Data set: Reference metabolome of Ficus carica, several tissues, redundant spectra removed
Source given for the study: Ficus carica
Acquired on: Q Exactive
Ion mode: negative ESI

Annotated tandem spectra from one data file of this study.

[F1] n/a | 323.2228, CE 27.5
323.223 (100%) = precursor
291.196 (24%) = C18H27O3-
59.014 (18%) = C2H3O2-
71.014 (9%) = C3H3O2-
308.199 (9%) = C18H28O4-•
113.024 (5%) = C5H5O3-
96.960 (5%)
85.029 (4%) = C4H5O2-
265.147 (4%)
89.024 (3%) = C3H5O3-
Result: Likely formula C19H32O4 ([M-H]-, ion C19H31O4-).

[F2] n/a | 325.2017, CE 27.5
225.113 (100%) = C12H17O4-
181.123 (70%) = C11H17O2-
243.123 (56%) = C12H19O5-
125.097 (51%) = C8H13O-
199.134 (44%) = C11H19O3-
207.102 (38%) = C12H15O3-
325.199 (36%) = precursor
163.113 (26%) = C11H15O-
99.009 (24%) = C4H3O3-
71.050 (20%) = C4H7O-
Result: Likely formula C18H30O5 ([M-H]-, ion C18H29O5-).

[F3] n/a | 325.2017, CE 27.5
293.176 (100%) = C17H25O4-
325.203 (73%) = precursor
249.186 (38%) = C16H25O2-
275.165 (28%) = C17H23O3-
59.014 (8%) = C2H3O2-
294.179 (8%)
281.212 (7%) = C17H29O3-
167.144 (7%) = C11H19O-
183.012 (6%)
307.193 (5%)
Result: Likely formula C18H30O5 ([M-H]-, ion C18H29O5-).
Structure candidates for C18H30O5 [M-H]-, most likely first: 11-(2-methoxy-3,4-dimethyl-5-oxofuran-2-yl)undecanoic acid, COC1(CCCCCCCCCCC(=O)O)OC(=O)C(C)=C1C: 0.19; COC(=O)CCCCCCCCCCC1(O)OC(=O)C(C)=C1C: 0.05; CCC=C(C)C=CCCCC1(OC)CC(C)C(CC(=O)O)OO1: 0.03; something else: 0.73

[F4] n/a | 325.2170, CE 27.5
163.113 (100%) = C11H15O-
325.218 (90%) = precursor
149.097 (90%) = C10H13O-
183.012 (52%)
184.019 (7%)
164.116 (5%)
150.101 (4%)
216.009 (4%)
197.028 (3%)
79.957 (1%)
Result: Likely formula C22H30O2 ([M-H]-, ion C22H29O2-).
Structure candidates for C22H30O2 [M-H]-, most likely first: Cc1cc(Cc2cc(C)cc(C(C)(C)C)c2O)c(O)c(C(C)C)c1: 0.19; Cc1cc(Cc2cccc(C(C)(C)C)c2O)c(O)c(C(C)(C)C)c1: 0.05; Cc1cc(Cc2cc(C(C)(C)C)ccc2O)c(O)c(C(C)(C)C)c1: 0.04; Cc1cc(O)c(C(C)C)cc1Cc1cc(C(C)(C)C)c(O)cc1C: 0.03; Cc1cc(C(C)(C)C)cc(Cc2cc(C(C)(C)C)ccc2O)c1O (in silico): 0.03; something else: 0.66

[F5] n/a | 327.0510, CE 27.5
177.019 (100%) = C9H5O4-
165.020 (92%) = C8H5O4-
149.025 (65%) = C8H5O3-
151.040 (54%)
161.025 (45%) = C9H5O3-
211.061 (38%)
327.051 (35%) = precursor
163.004 (30%)
176.012 (27%)
135.045 (23%)
Result: Likely formula C17H12O7 ([M-H]-, ion C17H11O7-).

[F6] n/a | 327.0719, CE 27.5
85.029 (100%) = C4H5O2-
129.019 (39%) = C5H5O4-
121.030 (24%) = C7H5O2-
111.009 (23%) = C5H3O3-
149.024 (18%) = C8H5O3-
57.034 (17%) = C3H5O-
71.014 (16%) = C3H3O2-
205.035 (14%) = C7H9O7-
59.014 (14%) = C2H3O2-
101.024 (10%) = C4H5O3-
Result: Likely formula C14H16O9 ([M-H]-, ion C14H15O9-).

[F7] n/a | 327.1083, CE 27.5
59.014 (100%) = C2H3O2-
73.029 (55%) = C3H5O2-
71.014 (50%) = C3H3O2-
101.024 (49%) = C4H5O3-
149.024 (29%) = C8H5O3-
135.045 (22%) = C8H7O2-
83.014 (16%) = C4H3O2-
113.024 (14%) = C5H5O3-
133.014 (12%) = C4H5O5-
85.030 (11%) = C4H5O2-
Result: Likely formula C15H20O8 ([M-H]-, ion C15H19O8-).

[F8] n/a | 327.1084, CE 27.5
165.056 (100%) = C9H9O3-
149.024 (74%) = C8H5O3-
150.032 (71%) = C8H6O3-•
164.048 (27%) = C9H8O3-•
121.030 (9%) = C7H5O2-
87.009 (4%) = C3H3O3-
71.014 (4%) = C3H3O2-
166.059 (4%)
151.038 (4%)
85.030 (4%)
Result: Likely formula C15H20O8 ([M-H]-, ion C15H19O8-).

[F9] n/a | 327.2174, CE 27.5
327.217 (100%) = precursor
211.134 (26%) = C12H19O3-
171.103 (13%) = C9H15O3-
229.144 (13%) = C12H21O4-
85.029 (7%) = C4H5O2-
183.139 (5%) = C11H19O2-
97.066 (5%) = C6H9O-
221.118 (3%)
291.196 (3%) = C18H27O3-
239.128 (2%)
Result: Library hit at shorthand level: FA 18:2;O3 | C18H32O5 | [M-H]-.

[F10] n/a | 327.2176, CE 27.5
327.217 (100%) = precursor
171.103 (76%) = C9H15O3-
197.118 (21%)
137.097 (17%) = C9H13O-
201.113 (16%) = C10H17O4-
211.134 (8%)
59.014 (6%) = C2H3O2-
85.029 (5%)
119.087 (5%) = C9H11-
165.019 (5%)
Result: Level 3: C18H32O5 | [M-H]- | FA 18:2;O3 or isomer.

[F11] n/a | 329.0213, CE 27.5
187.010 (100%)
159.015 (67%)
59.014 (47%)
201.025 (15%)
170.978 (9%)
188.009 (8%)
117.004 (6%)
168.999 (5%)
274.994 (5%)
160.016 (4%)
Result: No annotation.

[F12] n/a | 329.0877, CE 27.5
122.037 (100%) = C7H6O2-•
123.046 (25%) = C7H7O2-
71.014 (8%) = C3H3O2-
161.045 (8%) = C6H9O5-
165.055 (7%) = C9H9O3-
167.034 (7%) = C8H7O4-
101.024 (5%) = C4H5O3-
150.056 (5%)
113.024 (5%) = C5H5O3-
177.056 (4%) = C10H9O3-
Result: Likely formula C14H18O9 ([M-H]-, ion C14H17O9-). Likely class: Organooxygen compounds.

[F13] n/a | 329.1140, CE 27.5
329.114 (100%) = precursor
162.056 (96%) = C9H8NO2-
285.124 (87%) = C16H17N2O3-
193.038 (51%) = C9H7NO4-•
161.048 (49%) = C9H7NO2-•
134.061 (41%) = C8H8NO-
132.046 (36%) = C8H6NO-
160.040 (21%) = C9H6NO2-
257.093 (13%) = C14H13N2O3-
311.104 (12%) = C17H15N2O4-
Result: Likely formula C17H18N2O5 ([M-H]-, ion C17H17N2O5-).

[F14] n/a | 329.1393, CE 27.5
329.139 (100%) = precursor
269.082 (73%) = C16H13O4-
314.116 (69%) = C18H18O5-•
299.092 (54%) = C17H15O5-
121.030 (28%) = C7H5O2-
281.082 (13%) = C17H13O4-
147.045 (10%) = C9H7O2-
254.058 (9%) = C15H10O4-•
271.097 (8%) = C16H15O4-
270.085 (6%)
Result: Likely formula C19H22O5 ([M-H]-, ion C19H21O5-).
Structure candidates for C19H22O5 [M-H]-, most likely first: Fragransol B, COc1cc(C2Oc3c(OC)cc(CCO)cc3C2C)ccc1O: 0.16; something else: 0.84

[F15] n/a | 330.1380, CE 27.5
162.023 (100%) = C5H8NO3S-
84.045 (25%) = C4H6NO-
155.109 (4%) = C9H15O2-
163.026 (3%)
71.014 (2%)
122.061 (2%)
137.097 (2%)
59.014 (2%)
57.034 (1%)
201.096 (1%)
Result: Likely formula C15H25NO5S ([M-H]-, ion C15H24NO5S-).

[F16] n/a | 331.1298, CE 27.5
288.124 (100%) = C16H18NO4-
313.119 (71%) = C17H17N2O4-
164.071 (48%) = C9H10NO2-
239.082 (21%) = C14H11N2O2-
244.134 (21%)
254.106 (19%)
331.131 (18%) = precursor
138.056 (13%) = C7H8NO2-
259.085 (9%)
289.127 (8%)
Result: The ion is C17H19N2O5-.

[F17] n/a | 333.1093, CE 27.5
289.120 (100%) = C15H17N2O4-
138.056 (25%) = C7H8NO2-
122.061 (16%) = C7H8NO-
106.066 (13%) = C7H8N-
290.123 (9%)
132.046 (8%) = C8H6NO-
333.108 (7%) = precursor
120.046 (7%) = C7H6NO-
94.066 (5%) = C6H8N-
104.051 (3%)
Result: Likely formula C16H18N2O6 ([M-H]-, ion C16H17N2O6-).

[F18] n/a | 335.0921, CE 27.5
335.092 (100%) = precursor
117.035 (7%) = C8H5O-
173.061 (7%) = C11H9O2-
280.037 (6%)
227.034 (3%) = C13H7O4-
275.071 (2%)
291.102 (2%)
317.082 (2%) = C20H13O4-
320.069 (2%) = C19H12O5-•
292.038 (2%)
Result: The ion is C20H15O5-.

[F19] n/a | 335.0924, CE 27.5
335.092 (100%) = precursor
305.045 (20%)
319.061 (18%) = C19H11O5-
320.068 (8%)
317.082 (6%) = C20H13O4-
291.067 (5%) = C18H11O4-
151.004 (4%)
63.024 (3%) = C5H3-
107.014 (3%)
176.011 (2%)
Result: The ion is C20H15O5-. Likely class: Isoflavonoids.

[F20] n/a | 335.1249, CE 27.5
210.041 (100%) = C9H8NO5-
166.051 (88%) = C8H8NO3-
335.126 (19%) = precursor
108.046 (16%) = C6H6NO-
94.066 (14%) = C6H8N-
120.046 (11%) = C7H6NO-
138.056 (9%) = C7H8NO2-
150.056 (7%) = C8H8NO2-
80.051 (6%) = C5H6N-
122.025 (6%) = C6H4NO2-
Result: The ion is C16H19N2O6-.

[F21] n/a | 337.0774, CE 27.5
337.077 (100%) = precursor
277.056 (22%) = C10H13O9-
113.996 (20%) = C4H2O4-•
174.017 (18%) = C6H6O6-•
113.024 (8%) = C5H5O3-
85.029 (7%) = C4H5O2-
115.004 (6%) = C4H3O4-
99.009 (6%) = C4H3O3-
157.014 (5%) = C6H5O5-
68.998 (4%) = C3HO2-
Result: [M-H]- of ascorbyl glucoside (C12H18O11); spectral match. O=C1OC(C(O)CO)C(O)=C1OC1OC(CO)C(O)C(O)C1O Stereochemistry is not determined.

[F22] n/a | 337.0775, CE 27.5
337.077 (100%) = precursor
277.056 (19%) = C10H13O9-
174.017 (19%) = C6H6O6-•
113.996 (18%) = C4H2O4-•
115.004 (8%) = C4H3O4-
113.024 (7%) = C5H5O3-
85.029 (7%) = C4H5O2-
99.009 (5%) = C4H3O3-
157.014 (5%) = C6H5O5-
175.025 (4%)
Result: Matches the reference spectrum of ascorbyl glucoside. Formula C12H18O11, ion [M-H]-, structure O=C1OC(C(O)CO)C(O)=C1OC1OC(CO)C(O)C(O)C1O. Stereochemistry is not determined.

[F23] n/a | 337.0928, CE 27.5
191.056 (100%) = C7H11O6-
85.029 (8%)
93.035 (7%) = C6H5O-
192.060 (4%)
87.009 (3%)
173.045 (2%) = C7H9O5-
119.050 (2%)
163.040 (2%) = C9H7O3-
127.040 (2%)
337.095 (2%) = precursor
Result: [M-H]- of C16H18O8. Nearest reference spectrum 1,3,4-trihydroxy-5-[(E)-3-(4-hydroxyphenyl)prop-2-enoyl]oxycyclohexane-1-carboxylic acid, O(C(=O)C=Cc1ccc(O)cc1)C1CC(O)(C(=O)O)CC(O)C1O; the fit is partial, so an isomer is as likely.

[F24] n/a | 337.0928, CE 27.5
191.056 (100%) = C7H11O6-
93.035 (19%) = C6H5O-
173.045 (11%) = C7H9O5-
119.050 (8%)
163.040 (8%) = C9H7O3-
87.009 (6%)
85.029 (5%)
192.059 (5%)
67.019 (4%)
111.045 (4%) = C6H7O2-
Result: Formula C16H18O8, ion [M-H]-. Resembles 1,3,4-trihydroxy-5-[(E)-3-(4-hydroxyphenyl)prop-2-enoyl]oxycyclohexane-1-carboxylic acid (O=C(C=Cc1ccc(O)cc1)OC1CC(O)(C(=O)O)CC(O)C1O) but not peak for peak; possibly an isomer.

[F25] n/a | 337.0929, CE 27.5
175.040 (100%) = C10H7O3-
133.030 (10%) = C8H5O2-
147.045 (6%) = C9H7O2-
176.043 (5%)
131.050 (4%) = C9H7O-
199.040 (2%)
67.019 (2%)
Result: Likely formula C16H18O8 ([M-H]-, ion C16H17O8-).

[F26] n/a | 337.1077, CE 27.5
185.097 (100%) = C13H13O-
337.108 (79%) = precursor
151.004 (75%)
107.014 (24%)
65.003 (17%) = C4HO-
169.066 (17%)
63.024 (10%) = C5H3-
83.014 (10%) = C4H3O2-
186.101 (7%)
59.014 (5%)
Result: Level 3: related to the [M-H]- ion of 5,7-dihydroxy-2-[4-hydroxy-3-(3-methylbut-2-enyl)phenyl]-2,3-dihydrochromen-4-one, CC(C)=CCc1cc(C2CC(=O)c3c(O)cc(O)cc3O2)ccc1O, with -H2 (-2.0157 Da). Likely C20H18O5, observed as [M-H]-. Suggests two fewer hydrogens (one more ring or double bond). Treat the relationship as a lead only.

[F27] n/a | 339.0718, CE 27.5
223.061 (100%) = C11H11O5- (*OC(=O)C=Cc1cc(OC)c(O)c(OC)c1)
149.024 (71%) = C8H5O3-
164.048 (49%) = C9H8O3-•
71.014 (29%) = C3H3O2-
121.030 (11%) = C7H5O2-
115.004 (8%) = C4H3O4- (*C(CC(=O)O)C(=O)O)
224.064 (6%)
208.037 (6%)
147.045 (5%) = C9H7O2-
133.014 (3%) = C4H5O5- (*OC(CC(=O)O)C(=O)O)
Result: C15H16O9, seen as [M-H]-. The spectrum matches Sinapoyl malate, COc1cc(C=CC(=O)OC(CC(=O)O)C(=O)O)cc(OC)c1O (MSI level 2).

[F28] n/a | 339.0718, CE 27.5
135.009 (100%)
153.019 (62%) = C7H5O4-
91.019 (56%)
339.072 (28%) = precursor
109.029 (16%) = C6H5O2-
137.025 (4%)
136.013 (3%)
154.023 (3%)
161.024 (2%)
279.051 (2%)
Result: Likely formula C15H16O9 ([M-H]-, ion C15H15O9-).

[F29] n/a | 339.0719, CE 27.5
177.019 (100%) = C9H5O4-
339.072 (11%) = precursor
133.030 (7%) = C8H5O2-
178.023 (5%)
105.035 (3%) = C7H5O-
89.040 (2%)
176.012 (1%)
Result: Putatively Esculin (C15H16O9, [M-H]-): C1(O)C(O)C(CO)OC(Oc2cc3ccc(=O)oc3cc2O)C1O Ambiguous: Cichoriin (O=c1ccc2cc(O)c(OC3OC(CO)C(O)C(O)C3O)cc2o1) fits too.

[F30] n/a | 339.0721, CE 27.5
177.019 (100%) = C9H5O4-
339.072 (11%) = precursor
133.030 (9%) = C8H5O2-
178.023 (5%)
105.035 (3%) = C7H5O-
176.011 (3%)
219.030 (2%)
89.040 (2%) = C7H5-
148.016 (1%)
149.025 (1%) = C8H5O3-
Result: Putatively Esculin (C15H16O9, [M-H]-): O=c1ccc2cc(OC3OC(CO)C(O)C(O)C3O)c(O)cc2o1 Ambiguous: Cichoriin (O=c1ccc2cc(O)c(OC3OC(CO)C(O)C(O)C3O)cc2o1) fits too.
